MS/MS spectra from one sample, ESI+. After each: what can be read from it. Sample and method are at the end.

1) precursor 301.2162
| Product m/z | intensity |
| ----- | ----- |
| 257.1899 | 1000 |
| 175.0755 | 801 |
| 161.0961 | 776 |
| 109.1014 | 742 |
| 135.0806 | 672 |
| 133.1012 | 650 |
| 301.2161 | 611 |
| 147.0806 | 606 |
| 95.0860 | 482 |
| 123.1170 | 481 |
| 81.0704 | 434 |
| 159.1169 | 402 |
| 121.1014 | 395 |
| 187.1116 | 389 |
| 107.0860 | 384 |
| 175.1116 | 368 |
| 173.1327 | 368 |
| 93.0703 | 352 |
Composition C20H29O2+; not identified further. Estimated probability 1.00. It comes off at 8.3 min.
Annotated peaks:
301.2161: C20H29O2+ precursor
257.1899: C18H25O+ (loss of C2H4O)
187.1116: C13H15O+
175.1116: C12H15O+
175.0755: C11H11O2+
161.0961: C11H13O+
147.0806: C10H11O+
135.0806: C9H11O+
109.1014: C8H13+
107.0860: C8H11+
95.0860: C7H11+
93.0703: C7H9+
81.0704: C6H9+

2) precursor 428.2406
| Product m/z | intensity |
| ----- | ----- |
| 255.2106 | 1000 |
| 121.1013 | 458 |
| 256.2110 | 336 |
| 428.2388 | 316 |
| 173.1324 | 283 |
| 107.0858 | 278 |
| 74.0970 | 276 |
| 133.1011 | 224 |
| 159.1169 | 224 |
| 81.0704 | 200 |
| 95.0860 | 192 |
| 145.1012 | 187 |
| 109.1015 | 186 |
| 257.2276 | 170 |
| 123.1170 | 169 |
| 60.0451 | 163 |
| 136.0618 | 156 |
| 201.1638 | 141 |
Composition C23H35NNaO5+; not identified further. This ion alone may not settle the call. Estimated probability 0.91. It comes off at 8.6 min.
Annotated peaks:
428.2388: C23H35NNaO5+ precursor
257.2276: C19H29+
255.2106: C19H27+
201.1638: C15H21+
109.1015: C8H13+
107.0858: C8H11+
95.0860: C7H11+
81.0704: C6H9+
74.0970: C4H12N+
60.0451: C2H6NO+

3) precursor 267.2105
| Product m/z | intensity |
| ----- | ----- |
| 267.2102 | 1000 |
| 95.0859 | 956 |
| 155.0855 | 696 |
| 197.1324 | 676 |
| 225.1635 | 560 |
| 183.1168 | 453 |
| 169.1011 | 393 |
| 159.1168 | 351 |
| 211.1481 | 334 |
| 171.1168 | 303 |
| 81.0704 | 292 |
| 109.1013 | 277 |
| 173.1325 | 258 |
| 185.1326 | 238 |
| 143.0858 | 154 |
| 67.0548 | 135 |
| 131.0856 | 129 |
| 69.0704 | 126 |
Composition C20H27+; not identified further. Estimated probability 1.00. It comes off at 8.4 min.
Annotated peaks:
267.2102: C20H27+ precursor
225.1635: C17H21+ (loss of C3H6)
211.1481: C16H19+ (loss of C4H8)
197.1324: C15H17+ (loss of C5H10)
185.1326: C14H17+ (loss of C6H10)
183.1168: C14H15+ (loss of C6H12)
169.1011: C13H13+ (loss of C7H14)
155.0855: C12H11+
143.0858: C11H11+
109.1013: C8H13+
95.0859: C7H11+
81.0704: C6H9+
69.0704: C5H9+
67.0548: C5H7+

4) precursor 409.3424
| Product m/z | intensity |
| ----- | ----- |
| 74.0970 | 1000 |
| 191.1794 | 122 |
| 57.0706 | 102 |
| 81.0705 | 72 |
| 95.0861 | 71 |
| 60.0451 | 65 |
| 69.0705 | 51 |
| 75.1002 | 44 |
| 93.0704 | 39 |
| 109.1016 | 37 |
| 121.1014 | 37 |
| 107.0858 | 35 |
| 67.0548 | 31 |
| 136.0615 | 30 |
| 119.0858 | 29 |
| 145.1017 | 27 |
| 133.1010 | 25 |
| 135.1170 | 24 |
Not annotated. It comes off at 8.2 min.

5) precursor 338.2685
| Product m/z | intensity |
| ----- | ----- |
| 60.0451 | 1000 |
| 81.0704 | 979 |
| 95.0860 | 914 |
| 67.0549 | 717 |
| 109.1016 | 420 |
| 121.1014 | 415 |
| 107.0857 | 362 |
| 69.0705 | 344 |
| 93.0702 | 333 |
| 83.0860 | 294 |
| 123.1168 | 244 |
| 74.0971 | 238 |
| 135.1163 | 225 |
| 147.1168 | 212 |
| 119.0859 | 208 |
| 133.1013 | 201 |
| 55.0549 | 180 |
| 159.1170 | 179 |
Composition C20H36NO3+; not identified further. Estimated probability 1.00. It comes off at 8.6 min.
Annotated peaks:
119.0859: C9H11+
109.1016: C8H13+
107.0857: C8H11+
95.0860: C7H11+
93.0702: C7H9+
83.0860: C6H11+
81.0704: C6H9+
74.0971: C4H12N+
69.0705: C5H9+
67.0549: C5H7+
60.0451: C2H6NO+
55.0549: C4H7+

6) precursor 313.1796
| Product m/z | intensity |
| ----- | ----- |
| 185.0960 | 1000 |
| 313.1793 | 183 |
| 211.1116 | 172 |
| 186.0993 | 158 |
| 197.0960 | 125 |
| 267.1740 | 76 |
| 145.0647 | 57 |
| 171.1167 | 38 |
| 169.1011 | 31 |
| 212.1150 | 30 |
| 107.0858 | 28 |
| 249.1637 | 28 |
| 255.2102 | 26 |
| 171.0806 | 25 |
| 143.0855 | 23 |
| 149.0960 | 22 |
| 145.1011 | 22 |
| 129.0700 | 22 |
Composition C20H25O3+; not identified further. Estimated probability 1.00. It comes off at 8.6 min.
Annotated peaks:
313.1793: C20H25O3+ precursor
267.1740: C19H23O+ (loss of CH2O2)
211.1116: C15H15O+
197.0960: C14H13O+
185.0960: C13H13O+
145.0647: C10H9O+

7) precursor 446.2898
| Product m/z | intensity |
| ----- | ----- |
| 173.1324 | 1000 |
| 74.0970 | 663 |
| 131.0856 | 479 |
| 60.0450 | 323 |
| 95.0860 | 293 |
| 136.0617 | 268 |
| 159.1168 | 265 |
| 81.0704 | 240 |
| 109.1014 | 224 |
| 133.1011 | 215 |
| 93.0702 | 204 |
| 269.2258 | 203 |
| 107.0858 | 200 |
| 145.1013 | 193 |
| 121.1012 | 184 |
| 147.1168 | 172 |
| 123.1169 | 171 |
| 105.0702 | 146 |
Composition C26H40NO5+; not identified further. Estimated probability 0.98. It comes off at 8.4 min.
Annotated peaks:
269.2258: C20H29+
109.1014: C8H13+
107.0858: C8H11+
105.0702: C8H9+
95.0860: C7H11+
93.0702: C7H9+
81.0704: C6H9+
74.0970: C4H12N+
60.0450: C2H6NO+

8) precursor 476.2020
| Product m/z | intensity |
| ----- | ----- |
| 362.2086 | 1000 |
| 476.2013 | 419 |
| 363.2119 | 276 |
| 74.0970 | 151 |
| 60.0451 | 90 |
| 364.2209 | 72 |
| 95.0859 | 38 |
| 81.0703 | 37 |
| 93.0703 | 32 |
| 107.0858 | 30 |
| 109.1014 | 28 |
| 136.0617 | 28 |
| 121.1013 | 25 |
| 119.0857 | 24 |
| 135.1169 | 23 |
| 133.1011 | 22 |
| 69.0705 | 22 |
Unassigned. It comes off at 8.7 min.

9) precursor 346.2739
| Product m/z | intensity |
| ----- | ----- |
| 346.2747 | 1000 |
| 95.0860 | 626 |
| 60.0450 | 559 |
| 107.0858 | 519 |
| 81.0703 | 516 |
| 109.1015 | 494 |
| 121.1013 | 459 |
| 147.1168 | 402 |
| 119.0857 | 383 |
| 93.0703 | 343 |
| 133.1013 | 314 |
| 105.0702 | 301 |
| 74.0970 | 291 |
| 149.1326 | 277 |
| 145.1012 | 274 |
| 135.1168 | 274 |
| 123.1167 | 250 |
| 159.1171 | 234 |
Composition C22H36NO2+; not identified further. Estimated probability 0.99. It comes off at 8.5 min.
Annotated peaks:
346.2747: C22H36NO2+ precursor
149.1326: C11H17+
119.0857: C9H11+
109.1015: C8H13+
107.0858: C8H11+
105.0702: C8H9+
95.0860: C7H11+
93.0703: C7H9+
81.0703: C6H9+
74.0970: C4H12N+
60.0450: C2H6NO+

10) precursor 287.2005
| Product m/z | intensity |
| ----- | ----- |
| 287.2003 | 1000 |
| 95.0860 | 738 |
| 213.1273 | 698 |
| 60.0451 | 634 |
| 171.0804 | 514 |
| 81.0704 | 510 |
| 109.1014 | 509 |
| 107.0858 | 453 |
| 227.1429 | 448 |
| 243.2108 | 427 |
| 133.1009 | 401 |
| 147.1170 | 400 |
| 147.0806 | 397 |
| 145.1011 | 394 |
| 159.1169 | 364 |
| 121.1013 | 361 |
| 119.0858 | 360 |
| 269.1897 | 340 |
Composition C19H27O2+; not identified further. Estimated probability 1.00. It comes off at 8.3 min.
Annotated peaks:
287.2003: C19H27O2+ precursor
269.1897: C19H25O+ (loss of H2O)
243.2108: C18H27+ (loss of CO2)
227.1429: C16H19O+ (loss of C3H8O)
213.1273: C15H17O+ (loss of C4H10O)
171.0804: C12H11O+
147.0806: C10H11O+
119.0858: C9H11+
109.1014: C8H13+
107.0858: C8H11+
95.0860: C7H11+
81.0704: C6H9+

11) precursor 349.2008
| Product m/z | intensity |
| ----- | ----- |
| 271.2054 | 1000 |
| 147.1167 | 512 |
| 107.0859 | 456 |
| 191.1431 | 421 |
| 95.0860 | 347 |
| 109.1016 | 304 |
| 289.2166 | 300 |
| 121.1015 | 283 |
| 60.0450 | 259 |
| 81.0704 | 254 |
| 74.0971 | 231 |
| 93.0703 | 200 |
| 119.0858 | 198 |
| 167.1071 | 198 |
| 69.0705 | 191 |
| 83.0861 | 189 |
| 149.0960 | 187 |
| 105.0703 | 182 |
Ion C20H29O5+, likely [M+H]+ of C20H28O5; structure open. Estimated probability 0.74. It comes off at 8.7 min.
Annotated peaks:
271.2054: C19H27O+ (loss of CH2O4)
191.1431: C13H19O+
167.1071: C10H15O2+
149.0960: C10H13O+
119.0858: C9H11+
109.1016: C8H13+
107.0859: C8H11+
105.0703: C8H9+
95.0860: C7H11+
93.0703: C7H9+
83.0861: C6H11+
81.0704: C6H9+
69.0705: C5H9+

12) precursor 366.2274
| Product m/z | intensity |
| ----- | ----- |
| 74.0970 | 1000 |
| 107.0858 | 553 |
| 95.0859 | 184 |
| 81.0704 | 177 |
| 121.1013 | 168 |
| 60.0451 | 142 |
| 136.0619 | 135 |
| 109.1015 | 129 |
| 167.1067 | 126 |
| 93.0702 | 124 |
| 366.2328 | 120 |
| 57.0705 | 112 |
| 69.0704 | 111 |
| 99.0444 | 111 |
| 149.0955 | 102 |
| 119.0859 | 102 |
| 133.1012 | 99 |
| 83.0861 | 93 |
Composition C20H32NO5+; not identified further. Estimated probability 1.00. It comes off at 8.7 min.
Annotated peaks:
167.1067: C10H15O2+
149.0955: C10H13O+
119.0859: C9H11+
109.1015: C8H13+
107.0858: C8H11+
99.0444: C5H7O2+
95.0859: C7H11+
93.0702: C7H9+
83.0861: C6H11+
81.0704: C6H9+
69.0704: C5H9+
57.0705: C4H9+

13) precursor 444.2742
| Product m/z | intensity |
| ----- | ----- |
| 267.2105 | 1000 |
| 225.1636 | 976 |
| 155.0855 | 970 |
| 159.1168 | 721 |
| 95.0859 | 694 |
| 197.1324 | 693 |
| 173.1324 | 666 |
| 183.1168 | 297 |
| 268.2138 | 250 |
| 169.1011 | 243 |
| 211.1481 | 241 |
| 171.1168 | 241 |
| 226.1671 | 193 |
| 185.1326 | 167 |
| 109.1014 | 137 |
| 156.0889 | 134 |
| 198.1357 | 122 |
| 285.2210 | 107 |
Composition C26H38NO5+; not identified further. Estimated probability 0.92. It comes off at 8.4 min.
Annotated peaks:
285.2210: C20H29O+
267.2105: C20H27+
225.1636: C17H21+
211.1481: C16H19+
197.1324: C15H17+
185.1326: C14H17+
183.1168: C14H15+
169.1011: C13H13+
155.0855: C12H11+
109.1014: C8H13+
95.0859: C7H11+

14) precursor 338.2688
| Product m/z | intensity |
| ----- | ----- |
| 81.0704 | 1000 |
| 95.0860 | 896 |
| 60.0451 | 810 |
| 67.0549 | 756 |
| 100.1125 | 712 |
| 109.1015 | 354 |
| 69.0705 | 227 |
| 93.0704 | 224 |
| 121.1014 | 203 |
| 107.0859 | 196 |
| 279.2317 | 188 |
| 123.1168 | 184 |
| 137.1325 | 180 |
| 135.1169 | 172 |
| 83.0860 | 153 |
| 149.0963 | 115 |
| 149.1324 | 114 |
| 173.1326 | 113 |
Composition C20H36NO3+; not identified further. Estimated probability 1.00. It comes off at 8.7 min.
Annotated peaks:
279.2317: C18H31O2+ (loss of C2H5NO)
149.1324: C11H17+
149.0963: C10H13O+
137.1325: C10H17+
109.1015: C8H13+
107.0859: C8H11+
100.1125: C6H14N+
95.0860: C7H11+
93.0704: C7H9+
83.0860: C6H11+
81.0704: C6H9+
69.0705: C5H9+
67.0549: C5H7+
60.0451: C2H6NO+

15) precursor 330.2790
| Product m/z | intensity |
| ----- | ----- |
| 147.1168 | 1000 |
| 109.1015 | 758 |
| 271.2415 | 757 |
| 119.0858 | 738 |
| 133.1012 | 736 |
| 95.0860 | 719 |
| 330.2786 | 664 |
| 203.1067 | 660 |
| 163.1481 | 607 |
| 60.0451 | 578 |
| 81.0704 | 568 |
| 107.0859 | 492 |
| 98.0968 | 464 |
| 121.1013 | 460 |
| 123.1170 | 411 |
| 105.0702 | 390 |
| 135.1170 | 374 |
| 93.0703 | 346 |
Composition C22H36NO+; not identified further. Likely class: Prenol lipids. Estimated probability 0.97. It comes off at 8.7 min.
Annotated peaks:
330.2786: C22H36NO+ precursor
271.2415: C20H31+ (loss of C2H5NO)
163.1481: C12H19+
119.0858: C9H11+
109.1015: C8H13+
107.0859: C8H11+
105.0702: C8H9+
98.0968: C6H12N+
95.0860: C7H11+
93.0703: C7H9+
81.0704: C6H9+
60.0451: C2H6NO+

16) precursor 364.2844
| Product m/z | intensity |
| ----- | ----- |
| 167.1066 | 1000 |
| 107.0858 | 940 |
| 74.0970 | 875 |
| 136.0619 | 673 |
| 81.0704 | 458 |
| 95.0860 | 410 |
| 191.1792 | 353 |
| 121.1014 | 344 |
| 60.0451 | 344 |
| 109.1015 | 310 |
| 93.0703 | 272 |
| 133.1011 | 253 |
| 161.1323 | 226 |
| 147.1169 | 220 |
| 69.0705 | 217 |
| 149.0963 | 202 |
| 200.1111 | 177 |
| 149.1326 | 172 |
Composition C22H38NO3+; not identified further. Estimated probability 1.00. It comes off at 8.4 min.
Annotated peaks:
191.1792: C14H23+
167.1066: C10H15O2+
161.1323: C12H17+
149.1326: C11H17+
149.0963: C10H13O+
109.1015: C8H13+
107.0858: C8H11+
95.0860: C7H11+
93.0703: C7H9+
81.0704: C6H9+
74.0970: C4H12N+
69.0705: C5H9+
60.0451: C2H6NO+

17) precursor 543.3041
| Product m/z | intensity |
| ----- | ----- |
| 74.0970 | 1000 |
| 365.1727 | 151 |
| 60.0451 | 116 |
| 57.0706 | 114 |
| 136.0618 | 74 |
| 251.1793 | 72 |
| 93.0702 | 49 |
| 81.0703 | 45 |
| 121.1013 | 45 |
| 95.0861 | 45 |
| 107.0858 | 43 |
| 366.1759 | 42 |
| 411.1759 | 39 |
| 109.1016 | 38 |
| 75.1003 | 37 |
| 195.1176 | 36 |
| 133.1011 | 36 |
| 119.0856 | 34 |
Unknown. It comes off at 8.6 min.

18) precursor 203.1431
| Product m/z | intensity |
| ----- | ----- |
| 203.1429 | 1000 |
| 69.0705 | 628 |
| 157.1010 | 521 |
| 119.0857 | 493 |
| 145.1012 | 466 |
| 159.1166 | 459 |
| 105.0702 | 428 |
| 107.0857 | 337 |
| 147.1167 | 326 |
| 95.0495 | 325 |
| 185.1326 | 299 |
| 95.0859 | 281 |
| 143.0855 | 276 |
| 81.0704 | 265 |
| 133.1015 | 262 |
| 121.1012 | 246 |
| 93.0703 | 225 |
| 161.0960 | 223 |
Composition C14H19O+; not identified further. Estimated probability 1.00. It comes off at 8.4 min.
Annotated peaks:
203.1429: C14H19O+ precursor
185.1326: C14H17+ (loss of H2O)
161.0960: C11H13O+ (loss of C3H6)
143.0855: C11H11+ (loss of C3H8O)
119.0857: C9H11+ (loss of C5H8O)
107.0857: C8H11+ (loss of C6H8O)
105.0702: C8H9+ (loss of C6H10O)
95.0859: C7H11+
95.0495: C6H7O+
93.0703: C7H9+
81.0704: C6H9+
69.0705: C5H9+

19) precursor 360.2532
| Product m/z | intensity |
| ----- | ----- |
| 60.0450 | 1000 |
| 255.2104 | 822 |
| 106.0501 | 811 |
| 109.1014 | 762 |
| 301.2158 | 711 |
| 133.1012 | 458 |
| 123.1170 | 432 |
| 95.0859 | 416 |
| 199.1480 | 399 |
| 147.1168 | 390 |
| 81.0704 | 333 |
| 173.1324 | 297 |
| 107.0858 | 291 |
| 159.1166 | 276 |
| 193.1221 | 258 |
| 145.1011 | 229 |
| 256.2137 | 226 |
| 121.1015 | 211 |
Ion C22H34NO3+, likely [M+H]+ of C22H33NO3; structure open. Likely class: Prenol lipids. Estimated probability 0.95. It comes off at 8.5 min.
Annotated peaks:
301.2158: C20H29O2+ (loss of C2H5NO)
255.2104: C19H27+
199.1480: C15H19+
193.1221: C12H17O2+
109.1014: C8H13+
107.0858: C8H11+
106.0501: C3H8NO3+
95.0859: C7H11+
81.0704: C6H9+
60.0450: C2H6NO+

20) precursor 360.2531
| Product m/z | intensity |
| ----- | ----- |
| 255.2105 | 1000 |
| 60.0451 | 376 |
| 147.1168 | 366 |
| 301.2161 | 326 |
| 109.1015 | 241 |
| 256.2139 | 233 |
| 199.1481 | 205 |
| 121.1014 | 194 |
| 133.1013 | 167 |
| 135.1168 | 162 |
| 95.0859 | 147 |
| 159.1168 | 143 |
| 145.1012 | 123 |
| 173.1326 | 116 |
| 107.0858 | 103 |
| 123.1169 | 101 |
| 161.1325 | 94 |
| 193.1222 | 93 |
Ion C22H34NO3+, likely [M+H]+ of C22H33NO3; structure open. Estimated probability 0.96. It comes off at 8.6 min.
Annotated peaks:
301.2161: C20H29O2+ (loss of C2H5NO)
255.2105: C19H27+
199.1481: C15H19+
193.1222: C12H17O2+
161.1325: C12H17+
109.1015: C8H13+
107.0858: C8H11+
95.0859: C7H11+
60.0451: C2H6NO+

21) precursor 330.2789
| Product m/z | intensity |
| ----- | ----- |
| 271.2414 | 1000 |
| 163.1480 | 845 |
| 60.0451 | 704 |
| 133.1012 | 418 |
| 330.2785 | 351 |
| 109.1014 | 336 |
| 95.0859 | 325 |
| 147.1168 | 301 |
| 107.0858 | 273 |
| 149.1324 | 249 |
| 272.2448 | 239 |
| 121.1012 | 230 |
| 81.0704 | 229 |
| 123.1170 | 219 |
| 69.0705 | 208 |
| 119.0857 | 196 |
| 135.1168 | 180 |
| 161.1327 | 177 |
Composition C22H36NO+; not identified further. Estimated probability 0.97. It comes off at 8.5 min.
Annotated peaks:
330.2785: C22H36NO+ precursor
271.2414: C20H31+ (loss of C2H5NO)
163.1480: C12H19+
161.1327: C12H17+
149.1324: C11H17+
119.0857: C9H11+
109.1014: C8H13+
107.0858: C8H11+
95.0859: C7H11+
81.0704: C6H9+
69.0705: C5H9+
60.0451: C2H6NO+

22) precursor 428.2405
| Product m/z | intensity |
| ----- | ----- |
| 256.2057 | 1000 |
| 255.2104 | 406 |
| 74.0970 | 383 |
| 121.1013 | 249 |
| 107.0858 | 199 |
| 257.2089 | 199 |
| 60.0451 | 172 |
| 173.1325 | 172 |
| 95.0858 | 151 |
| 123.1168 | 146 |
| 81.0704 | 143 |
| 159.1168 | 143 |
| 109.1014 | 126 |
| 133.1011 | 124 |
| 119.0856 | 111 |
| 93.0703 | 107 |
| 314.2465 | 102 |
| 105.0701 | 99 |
Composition C23H35NNaO5+; not identified further. This ion alone may not settle the call. Estimated probability 0.91. It comes off at 8.5 min.
Annotated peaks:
314.2465: C19H33NNaO+
256.2057: C18H26N+
255.2104: C19H27+
119.0856: C9H11+
109.1014: C8H13+
107.0858: C8H11+
105.0701: C8H9+
95.0858: C7H11+
93.0703: C7H9+
81.0704: C6H9+
74.0970: C4H12N+
60.0451: C2H6NO+

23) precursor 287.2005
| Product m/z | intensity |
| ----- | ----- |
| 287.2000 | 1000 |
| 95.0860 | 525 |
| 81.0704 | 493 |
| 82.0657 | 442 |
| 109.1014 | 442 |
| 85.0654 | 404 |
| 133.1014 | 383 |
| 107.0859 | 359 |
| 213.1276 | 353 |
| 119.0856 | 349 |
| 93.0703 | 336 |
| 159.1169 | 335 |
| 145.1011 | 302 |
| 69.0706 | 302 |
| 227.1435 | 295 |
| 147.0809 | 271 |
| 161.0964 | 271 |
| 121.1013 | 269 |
Composition C19H27O2+; not identified further. Estimated probability 1.00. It comes off at 8.4 min.
Annotated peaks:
287.2000: C19H27O2+ precursor
227.1435: C16H19O+ (loss of C3H8O)
213.1276: C15H17O+ (loss of C4H10O)
161.0964: C11H13O+
147.0809: C10H11O+
119.0856: C9H11+
109.1014: C8H13+
107.0859: C8H11+
95.0860: C7H11+
93.0703: C7H9+
85.0654: C5H9O+
81.0704: C6H9+
69.0706: C5H9+

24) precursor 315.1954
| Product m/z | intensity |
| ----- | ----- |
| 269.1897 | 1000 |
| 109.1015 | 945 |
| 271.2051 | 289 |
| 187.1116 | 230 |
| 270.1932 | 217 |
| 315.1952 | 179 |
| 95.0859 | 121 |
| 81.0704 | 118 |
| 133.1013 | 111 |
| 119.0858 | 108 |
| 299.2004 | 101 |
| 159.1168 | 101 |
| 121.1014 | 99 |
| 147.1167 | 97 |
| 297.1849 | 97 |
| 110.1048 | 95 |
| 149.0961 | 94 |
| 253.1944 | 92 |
Composition C20H27O3+; not identified further. Estimated probability 1.00. It comes off at 8.8 min.
Annotated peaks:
315.1952: C20H27O3+ precursor
297.1849: C20H25O2+ (loss of H2O)
271.2051: C19H27O+ (loss of CO2)
269.1897: C19H25O+ (loss of CH2O2)
253.1944: C19H25+ (loss of CH2O3)
187.1116: C13H15O+
149.0961: C10H13O+
119.0858: C9H11+
109.1015: C8H13+
95.0859: C7H11+
81.0704: C6H9+

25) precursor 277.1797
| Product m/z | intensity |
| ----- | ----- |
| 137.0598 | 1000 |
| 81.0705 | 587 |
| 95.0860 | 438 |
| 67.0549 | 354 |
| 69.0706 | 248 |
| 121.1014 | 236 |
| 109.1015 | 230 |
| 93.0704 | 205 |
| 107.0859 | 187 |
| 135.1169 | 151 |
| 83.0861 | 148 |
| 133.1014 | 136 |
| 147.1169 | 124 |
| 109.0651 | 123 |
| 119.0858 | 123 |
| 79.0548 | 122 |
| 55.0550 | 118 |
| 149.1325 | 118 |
Composition C17H25O3+; not identified further. Estimated probability 1.00. It comes off at 8.7 min.
Annotated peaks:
149.1325: C11H17+
137.0598: C8H9O2+
119.0858: C9H11+
109.1015: C8H13+
109.0651: C7H9O+
107.0859: C8H11+
95.0860: C7H11+
93.0704: C7H9+
83.0861: C6H11+
81.0705: C6H9+
79.0548: C6H7+
69.0706: C5H9+
67.0549: C5H7+
55.0550: C4H7+

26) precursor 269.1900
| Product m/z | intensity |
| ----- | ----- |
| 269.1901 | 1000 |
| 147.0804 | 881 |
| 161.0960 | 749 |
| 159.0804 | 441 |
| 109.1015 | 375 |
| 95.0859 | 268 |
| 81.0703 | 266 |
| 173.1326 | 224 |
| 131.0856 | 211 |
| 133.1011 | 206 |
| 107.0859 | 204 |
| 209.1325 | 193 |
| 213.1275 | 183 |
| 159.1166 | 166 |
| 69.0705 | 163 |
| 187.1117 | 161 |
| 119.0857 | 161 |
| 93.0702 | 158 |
Composition C19H25O+; not identified further. May be an in-source fragment. Estimated probability 1.00. It comes off at 8.3 min.
Annotated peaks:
269.1901: C19H25O+ precursor
213.1275: C15H17O+ (loss of C4H8)
209.1325: C16H17+ (loss of C3H8O)
187.1117: C13H15O+ (loss of C6H10)
161.0960: C11H13O+
159.0804: C11H11O+
147.0804: C10H11O+
119.0857: C9H11+
109.1015: C8H13+
107.0859: C8H11+
95.0859: C7H11+
93.0702: C7H9+
81.0703: C6H9+
69.0705: C5H9+

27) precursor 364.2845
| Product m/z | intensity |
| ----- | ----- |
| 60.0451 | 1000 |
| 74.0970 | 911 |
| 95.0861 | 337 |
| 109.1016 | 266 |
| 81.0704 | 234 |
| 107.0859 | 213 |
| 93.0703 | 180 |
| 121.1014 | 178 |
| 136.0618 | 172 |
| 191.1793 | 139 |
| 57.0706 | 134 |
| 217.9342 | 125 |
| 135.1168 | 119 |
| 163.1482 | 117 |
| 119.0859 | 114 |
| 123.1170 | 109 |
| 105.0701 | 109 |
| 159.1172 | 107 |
Composition C22H38NO3+; not identified further. Estimated probability 1.00. It comes off at 8.3 min.
Annotated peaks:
191.1793: C14H23+
163.1482: C12H19+
119.0859: C9H11+
109.1016: C8H13+
107.0859: C8H11+
105.0701: C8H9+
95.0861: C7H11+
93.0703: C7H9+
81.0704: C6H9+
74.0970: C4H12N+
60.0451: C2H6NO+
57.0706: C4H9+

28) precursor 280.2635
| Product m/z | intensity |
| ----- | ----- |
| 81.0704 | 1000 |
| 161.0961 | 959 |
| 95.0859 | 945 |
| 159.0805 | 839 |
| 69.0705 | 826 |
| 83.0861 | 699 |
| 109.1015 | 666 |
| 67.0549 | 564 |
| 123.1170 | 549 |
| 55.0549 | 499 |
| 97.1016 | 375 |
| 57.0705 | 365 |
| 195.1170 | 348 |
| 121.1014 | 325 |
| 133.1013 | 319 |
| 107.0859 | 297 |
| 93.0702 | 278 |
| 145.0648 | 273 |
Composition C18H34NO+; not identified further. Estimated probability 1.00. It comes off at 8.3 min.
Annotated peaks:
109.1015: C8H13+
107.0859: C8H11+
97.1016: C7H13+
95.0859: C7H11+
93.0702: C7H9+
83.0861: C6H11+
81.0704: C6H9+
69.0705: C5H9+
67.0549: C5H7+
57.0705: C4H9+
55.0549: C4H7+

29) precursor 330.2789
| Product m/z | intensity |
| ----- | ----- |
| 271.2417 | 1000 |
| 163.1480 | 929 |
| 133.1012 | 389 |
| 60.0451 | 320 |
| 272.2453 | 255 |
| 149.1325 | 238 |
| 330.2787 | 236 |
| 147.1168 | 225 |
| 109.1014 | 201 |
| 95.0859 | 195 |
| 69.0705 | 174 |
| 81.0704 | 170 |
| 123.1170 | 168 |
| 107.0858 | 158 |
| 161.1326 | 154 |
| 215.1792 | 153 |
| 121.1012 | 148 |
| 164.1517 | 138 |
Composition C22H36NO+; not identified further. Estimated probability 0.97. It comes off at 8.4 min.
Annotated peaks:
330.2787: C22H36NO+ precursor
271.2417: C20H31+ (loss of C2H5NO)
215.1792: C16H23+
163.1480: C12H19+
161.1326: C12H17+
149.1325: C11H17+
109.1014: C8H13+
107.0858: C8H11+
95.0859: C7H11+
81.0704: C6H9+
69.0705: C5H9+
60.0451: C2H6NO+

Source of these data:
Source given for the study: environmental samples
Acquired on: Q Exactive HF
Preparation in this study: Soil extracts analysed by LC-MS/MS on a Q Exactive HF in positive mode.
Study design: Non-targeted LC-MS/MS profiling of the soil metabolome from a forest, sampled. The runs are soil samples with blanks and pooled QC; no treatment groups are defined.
Material: forest soil
Setting: forest
Method: positive mode LC-MS/MS, Q Exactive HF
Project: Tuebingen Forest Soil Meta-Metabolome
